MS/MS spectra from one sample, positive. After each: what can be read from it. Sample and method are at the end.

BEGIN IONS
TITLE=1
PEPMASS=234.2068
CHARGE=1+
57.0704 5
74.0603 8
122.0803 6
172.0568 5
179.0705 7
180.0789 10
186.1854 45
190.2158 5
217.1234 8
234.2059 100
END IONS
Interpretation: Composition C12H28NO3+; not identified further. Retention time: 126 s.
Peaks: 57.0704: C4H9+; 74.0603: C3H8NO+; 122.0803: C4H12NO3+; 186.1854: C11H24NO+ (CH4O2 lost); 234.2059: C12H28NO3+ (precursor)

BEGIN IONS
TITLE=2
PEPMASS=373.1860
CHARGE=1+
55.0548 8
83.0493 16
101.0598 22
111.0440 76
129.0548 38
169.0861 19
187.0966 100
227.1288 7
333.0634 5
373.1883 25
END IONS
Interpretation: Composition C18H29O8+; not identified further. Retention time: 130 s.
Peaks: 55.0548: C4H7+; 83.0493: C5H7O+; 101.0598: C5H9O2+; 111.0440: C6H7O2+; 129.0548: C6H9O3+; 169.0861: C9H13O3+; 187.0966: C9H15O4+; 373.1883: C18H29O8+ (precursor)

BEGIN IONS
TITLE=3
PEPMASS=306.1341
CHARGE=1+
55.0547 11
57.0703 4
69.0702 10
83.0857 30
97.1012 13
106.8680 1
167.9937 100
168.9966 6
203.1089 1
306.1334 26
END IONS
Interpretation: Best ion formula, uncertain: C17H24NS2+. Retention time: 134 s.
Peaks: 55.0547: C4H7+; 57.0703: C4H9+; 69.0702: C5H9+; 83.0857: C6H11+; 97.1012: C7H13+; 167.9937: C7H6NS2+; 306.1334: C17H24NS2+ (precursor)

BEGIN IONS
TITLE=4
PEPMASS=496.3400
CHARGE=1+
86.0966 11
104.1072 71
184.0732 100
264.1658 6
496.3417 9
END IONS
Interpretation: Composition C24H51NO7P+; not identified further. Likely class: Glycerophospholipids. Retention time: 138 s.
Peaks: 86.0966: C5H12N+; 104.1072: C5H14NO+; 184.0732: C5H15NO4P+; 496.3417: C24H51NO7P+ (precursor)

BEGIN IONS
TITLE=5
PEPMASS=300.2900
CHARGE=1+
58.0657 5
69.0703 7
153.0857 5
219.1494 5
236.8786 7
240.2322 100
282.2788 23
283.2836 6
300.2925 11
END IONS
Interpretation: C18H38NO2+; most likely C18H37NO2 as [M+H]+. No structure assigned. Retention time: 138 s.
Peaks: 58.0657: C3H8N+; 69.0703: C5H9+; 240.2322: C15H30NO+ (C3H8O lost); 282.2788: C18H36NO+ (H2O lost); 300.2925: C18H38NO2+ (precursor)

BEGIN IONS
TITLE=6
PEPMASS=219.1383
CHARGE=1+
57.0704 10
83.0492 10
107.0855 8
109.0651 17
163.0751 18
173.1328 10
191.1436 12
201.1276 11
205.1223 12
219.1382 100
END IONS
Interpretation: Composition C14H19O2+; not identified further. Retention time: 142 s.
Peaks: 57.0704: C4H9+; 83.0492: C5H7O+; 107.0855: C8H11+; 109.0651: C7H9O+; 163.0751: C10H11O2+ (C4H8 lost); 173.1328: C13H17+ (CH2O2 lost); 191.1436: C13H19O+ (CO lost); 201.1276: C14H17O+ (H2O lost); 205.1223: C13H17O2+ (CH2 lost); 219.1382: C14H19O2+ (precursor)

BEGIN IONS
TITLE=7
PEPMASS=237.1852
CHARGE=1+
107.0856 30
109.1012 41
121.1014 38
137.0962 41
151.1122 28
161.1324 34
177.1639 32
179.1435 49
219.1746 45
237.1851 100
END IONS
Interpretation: Composition C15H25O2+; not identified further. Retention time: 143 s.
Peaks: 107.0856: C8H11+; 109.1012: C8H13+; 121.1014: C9H13+; 137.0962: C9H13O+; 151.1122: C10H15O+ (C5H10O lost); 161.1324: C12H17+ (C3H8O2 lost); 177.1639: C13H21+ (C2H4O2 lost); 179.1435: C12H19O+ (C3H6O lost); 219.1746: C15H23O+ (H2O lost); 237.1851: C15H25O2+ (precursor)

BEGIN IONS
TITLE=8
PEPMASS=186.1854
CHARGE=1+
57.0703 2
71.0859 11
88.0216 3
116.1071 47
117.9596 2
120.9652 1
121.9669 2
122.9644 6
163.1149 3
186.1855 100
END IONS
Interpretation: C11H24NO+; most likely C11H23NO as [M+H]+. No structure assigned. Retention time: 148 s.
Peaks: 57.0703: C4H9+; 71.0859: C5H11+; 116.1071: C6H14NO+ (C5H10 lost); 186.1855: C11H24NO+ (precursor)
Candidates for C11H23NO [M+H]+, with the chance of each: CCC(C)CNC(=O)C(C)C(C)C (in silico), p=0.12; N-[(2S)-2-methylbutyl]hexanamide, CCCCCC(=O)NCC(C)CC, p=0.08; 3-methyl-N-(2-methylbutyl)pentanamide, CCC(C)CNC(=O)CC(C)CC, p=0.08; N-pentylhexanamide, CCCCCNC(=O)CCCCC, p=0.07; other, p=0.65

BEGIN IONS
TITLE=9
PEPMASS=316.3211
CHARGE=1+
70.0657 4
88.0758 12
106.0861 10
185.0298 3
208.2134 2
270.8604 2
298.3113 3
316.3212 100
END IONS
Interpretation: Composition C19H42NO2+; not identified further. Retention time: 149 s.
Peaks: 298.3113: C19H40NO+ (H2O lost); 316.3212: C19H42NO2+ (precursor)

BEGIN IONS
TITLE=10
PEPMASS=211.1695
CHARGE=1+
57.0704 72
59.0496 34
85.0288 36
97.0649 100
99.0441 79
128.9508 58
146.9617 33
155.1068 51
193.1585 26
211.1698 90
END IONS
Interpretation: Composition C13H23O2+; not identified further. Retention time: 150 s.
Peaks: 57.0704: C4H9+; 59.0496: C3H7O+; 85.0288: C4H5O2+; 97.0649: C6H9O+; 99.0441: C5H7O2+; 155.1068: C9H15O2+ (C4H8 lost); 193.1585: C13H21O+ (H2O lost); 211.1698: C13H23O2+ (precursor)

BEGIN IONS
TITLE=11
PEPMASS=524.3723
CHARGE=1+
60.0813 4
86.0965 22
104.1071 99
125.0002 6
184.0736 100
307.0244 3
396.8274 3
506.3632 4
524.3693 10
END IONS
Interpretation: [M+H]+ of LPC 18:0, C26H54NO7P (rule-based lipid annotation). Retention time: 150 s.
Peaks: 86.0965: C5H12N+; 104.1071: C5H14NO+; 125.0002: C2H6O4P+; 184.0736: C5H15NO4P+; 524.3693: C26H55NO7P+ (precursor)

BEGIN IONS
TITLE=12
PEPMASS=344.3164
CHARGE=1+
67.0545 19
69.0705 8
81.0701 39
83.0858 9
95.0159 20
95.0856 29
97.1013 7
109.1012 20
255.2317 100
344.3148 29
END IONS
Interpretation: Composition C20H42NO3+; not identified further. Retention time: 154 s.
Peaks: 67.0545: C5H7+; 69.0705: C5H9+; 81.0701: C6H9+; 83.0858: C6H11+; 95.0856: C7H11+; 97.1013: C7H13+; 109.1012: C8H13+; 255.2317: C16H31O2+ (C4H11NO lost); 344.3148: C20H42NO3+ (precursor)
Candidates for C20H42NO3 [M]+, with the chance of each: CCCCCCCCCCCCCC(=O)OCC[N+](C)(C)CCO (in silico), p=0.13; other, p=0.87

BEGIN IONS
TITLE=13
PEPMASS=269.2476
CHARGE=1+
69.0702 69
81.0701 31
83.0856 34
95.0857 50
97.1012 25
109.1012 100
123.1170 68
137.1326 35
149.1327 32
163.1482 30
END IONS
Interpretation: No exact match. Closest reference: FA 16:1 ([M+H]+ 255.2319), shifted by +14.0157 (+CH2). Likely C17H32O2, observed as [M+H]+. Reads as one more CH2 (methylated form or homolog). The scaffold is a hypothesis. Retention time: 156 s.
Peaks: 69.0702: C5H9+; 81.0701: C6H9+; 83.0856: C6H11+; 95.0857: C7H11+; 97.1012: C7H13+; 109.1012: C8H13+; 123.1170: C9H15+; 137.1326: C10H17+

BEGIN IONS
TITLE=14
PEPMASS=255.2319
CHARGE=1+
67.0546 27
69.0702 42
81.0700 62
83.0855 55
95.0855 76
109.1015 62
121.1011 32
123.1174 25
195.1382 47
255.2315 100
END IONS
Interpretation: Composition C16H31O2+; not identified further. Possibly an in-source product of scan 12. Retention time: 156 s.
Peaks: 67.0546: C5H7+; 69.0702: C5H9+; 81.0700: C6H9+; 83.0855: C6H11+; 95.0855: C7H11+; 109.1015: C8H13+; 121.1011: C9H13+; 123.1174: C9H15+; 255.2315: C16H31O2+ (precursor)

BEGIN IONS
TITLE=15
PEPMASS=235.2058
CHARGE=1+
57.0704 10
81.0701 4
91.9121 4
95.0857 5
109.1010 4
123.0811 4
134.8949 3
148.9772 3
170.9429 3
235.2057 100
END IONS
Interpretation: Composition C16H27O+; not identified further. Retention time: 158 s.
Peaks: 57.0704: C4H9+; 81.0701: C6H9+; 95.0857: C7H11+; 109.1010: C8H13+; 123.0811: C8H11O+; 235.2057: C16H27O+ (precursor)
Candidates for C16H26O [M+H]+, with the chance of each: C=C1CC2(C)OC3(CC2C(C)C)C(C)CCC13, p=0.06; CC1(C)CCCC2(C)OC23CCC2(C)CC2C13, p=0.04; CCC1CC2CC2(C)C1(C)CCC=C(C)C=O, p=0.03; other, p=0.87

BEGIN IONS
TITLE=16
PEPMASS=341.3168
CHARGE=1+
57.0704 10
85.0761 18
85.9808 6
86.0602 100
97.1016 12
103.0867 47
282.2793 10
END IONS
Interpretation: C20H41N2O2+; most likely C20H40N2O2 as [M+H]+. No structure assigned. Retention time: 162 s.
Peaks: 57.0704: C4H9+; 85.0761: C4H9N2+; 86.0602: C4H8NO+; 97.1016: C7H13+; 103.0867: C4H11N2O+; 282.2793: C18H36NO+ (C2H5NO lost)
Candidates for C20H40N2O2 [M+H]+, with the chance of each: CCCCCCCCCCCCCCCC(=O)NCCNC(C)=O (in silico), p=0.20; other, p=0.80

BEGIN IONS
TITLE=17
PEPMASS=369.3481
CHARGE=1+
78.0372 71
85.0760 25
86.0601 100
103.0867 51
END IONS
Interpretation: Composition C22H45N2O2+; not identified further. Retention time: 171 s.
Peaks: 85.0760: C4H9N2+; 86.0601: C4H8NO+; 103.0867: C4H11N2O+

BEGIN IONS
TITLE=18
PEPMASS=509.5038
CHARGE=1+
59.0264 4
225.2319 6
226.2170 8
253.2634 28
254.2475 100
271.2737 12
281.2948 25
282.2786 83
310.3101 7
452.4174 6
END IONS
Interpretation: C32H65N2O2+; most likely C32H64N2O2 as [M+H]+. No structure assigned. Likely class: Fatty Acyls. Retention time: 242 s.
Peaks: 225.2319: C14H29N2+; 226.2170: C14H28NO+; 253.2634: C16H33N2+; 254.2475: C16H32NO+; 271.2737: C16H35N2O+; 281.2948: C18H37N2+; 282.2786: C18H36NO+; 310.3101: C20H40NO+
Candidates for C32H64N2O2 [M+H]+, with the chance of each: N-[2-(tetradecanoylamino)ethyl]hexadecanamide, CCCCCCCCCCCCCCCC(=O)NCCNC(=O)CCCCCCCCCCCCC, p=0.50; other, p=0.50

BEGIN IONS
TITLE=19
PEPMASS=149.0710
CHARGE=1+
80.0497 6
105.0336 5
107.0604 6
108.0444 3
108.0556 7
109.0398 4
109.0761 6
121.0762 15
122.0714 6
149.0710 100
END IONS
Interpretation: Composition C8H9N2O+; not identified further. Possibly formed in the source. Retention time: 343 s.
Peaks: 80.0497: C5H6N+ (C3H3NO lost); 105.0336: C7H5O+ (CH4N2 lost); 107.0604: C6H7N2+ (C2H2O lost); 108.0444: C6H6NO+ (C2H3N lost); 109.0398: C5H5N2O+ (C3H4 lost); 121.0762: C7H9N2+ (CO lost); 149.0710: C8H9N2O+ (precursor)

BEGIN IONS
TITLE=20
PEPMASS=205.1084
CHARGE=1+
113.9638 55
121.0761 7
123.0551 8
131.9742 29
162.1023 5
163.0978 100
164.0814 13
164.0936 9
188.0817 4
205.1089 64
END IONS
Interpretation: Composition C10H13N4O+; not identified further. This ion alone may not settle the call. Retention time: 344 s.
Peaks: 121.0761: C7H9N2+ (C3H4N2O lost); 123.0551: C6H7N2O+ (C4H6N2 lost); 162.1023: C9H12N3+ (HNCO lost); 163.0978: C8H11N4+ (C2H2O lost); 164.0814: C8H10N3O+ (C2H3N lost); 205.1089: C10H13N4O+ (precursor)

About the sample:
Acquired on: Q Exactive
Study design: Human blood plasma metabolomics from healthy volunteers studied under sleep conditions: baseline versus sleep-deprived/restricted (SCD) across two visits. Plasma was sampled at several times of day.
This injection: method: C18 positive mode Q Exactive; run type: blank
Study: ONR Primary - Human-Plasma
